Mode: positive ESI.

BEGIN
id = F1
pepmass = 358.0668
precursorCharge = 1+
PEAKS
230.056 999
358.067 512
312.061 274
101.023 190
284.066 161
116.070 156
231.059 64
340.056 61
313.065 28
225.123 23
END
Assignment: Best formula C16H11N3O7 as [M+H]+; not identified further. RT 2.6 min.
Peak formulas, by exact mass: 101.023 C4H5O3+ | 230.056 C11H8N3O3+ | 284.066 C14H10N3O4+ (C2H2O3 lost) | 312.061 C15H10N3O5+ (CH2O2 lost) | 340.056 C16H10N3O6+ (H2O lost) | 358.067 C16H12N3O7+ (precursor)

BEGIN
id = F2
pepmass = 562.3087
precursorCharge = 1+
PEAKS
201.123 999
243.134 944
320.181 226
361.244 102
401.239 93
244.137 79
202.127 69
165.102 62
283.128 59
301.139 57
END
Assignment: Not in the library, but it fragments like MFO-1 (CC(=O)N(O)CCCCCNC(=O)CCC(=O)N(O)CCCCCNC(=O)CCC(=O)N(O)CCCCC(=O)O) offset by -14.0157 = -CH2. 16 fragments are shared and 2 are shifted. Formula C24H43N5O10, [M+H]+. The scaffold is a hypothesis. RT 2.7 min.
Peak formulas, by exact mass: 165.102 C9H13N2O+ | 243.134 C11H19N2O4+ | 283.128 C13H19N2O5+ | 301.139 C13H21N2O6+ | 320.181 C13H26N3O6+ | 361.244 C16H33N4O5+ | 401.239 C18H33N4O6+

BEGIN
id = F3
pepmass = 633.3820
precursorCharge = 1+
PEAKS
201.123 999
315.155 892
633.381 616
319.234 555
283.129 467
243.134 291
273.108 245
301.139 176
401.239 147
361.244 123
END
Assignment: Likely formula C28H52N6O10 ([M+H]+, ion C28H53N6O10+). Likely class: Fatty Acyls. RT 2.6 min.
Peak formulas, by exact mass: 243.134 C11H19N2O4+ | 273.108 C11H17N2O6+ | 283.129 C13H19N2O5+ | 301.139 C13H21N2O6+ | 315.155 C14H23N2O6+ | 319.234 C14H31N4O4+ | 361.244 C16H33N4O5+ | 401.239 C18H33N4O6+ | 633.381 C28H53N6O10+ (precursor)

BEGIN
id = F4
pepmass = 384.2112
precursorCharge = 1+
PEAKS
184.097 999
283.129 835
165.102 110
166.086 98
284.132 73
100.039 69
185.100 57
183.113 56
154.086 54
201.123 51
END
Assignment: Tentative composition C18H30N3O6+. RT 2.7 min.
Peak formulas, by exact mass: 100.039 C4H6NO2+ | 154.086 C8H12NO2+ | 165.102 C9H13N2O+ | 166.086 C9H12NO2+ | 183.113 C9H15N2O2+ | 184.097 C9H14NO3+ | 283.129 C13H19N2O5+

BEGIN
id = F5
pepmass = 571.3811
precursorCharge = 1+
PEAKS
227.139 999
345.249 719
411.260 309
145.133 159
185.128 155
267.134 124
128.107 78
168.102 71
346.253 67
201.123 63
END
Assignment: Likely formula C27H50N6O7 ([M+H]+, ion C27H51N6O7+). RT 2.7 min.
Chance of each structure for C27H50N6O7 [M+H]+: CC(=O)NCCCCCNC(=O)CCC(=O)NCCCCCNC(=O)CCC(=O)NCCCCCN(O)C(C)=O (in silico) 7% | CC(=O)NCCCCCNC(=O)CCC(=O)NCCCCCNC(=O)CCC(=O)N(O)CCCCCNC(C)=O (in silico) 5% | CC(=O)NCCCCCNC(=O)CCC(=O)NCCCCCN(O)C(=O)CCC(=O)NCCCCCNC(C)=O (in silico) 3% | not listed 85%
Peak formulas, by exact mass: 128.107 C7H14NO+ | 145.133 C7H17N2O+ | 168.102 C9H14NO2+ | 185.128 C9H17N2O2+ | 227.139 C11H19N2O3+ | 267.134 C13H19N2O4+ | 345.249 C16H33N4O4+ | 411.260 C20H35N4O5+

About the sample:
Species: Streptomyces sp.
Mass spectrometer: Q Exactive
Preparation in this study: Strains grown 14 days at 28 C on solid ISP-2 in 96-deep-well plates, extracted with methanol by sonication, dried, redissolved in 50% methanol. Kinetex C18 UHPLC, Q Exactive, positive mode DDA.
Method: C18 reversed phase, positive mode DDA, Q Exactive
Material: culture extract
Time: 14 days
Extract: methanol
Medium: ISP-2 agar
Project: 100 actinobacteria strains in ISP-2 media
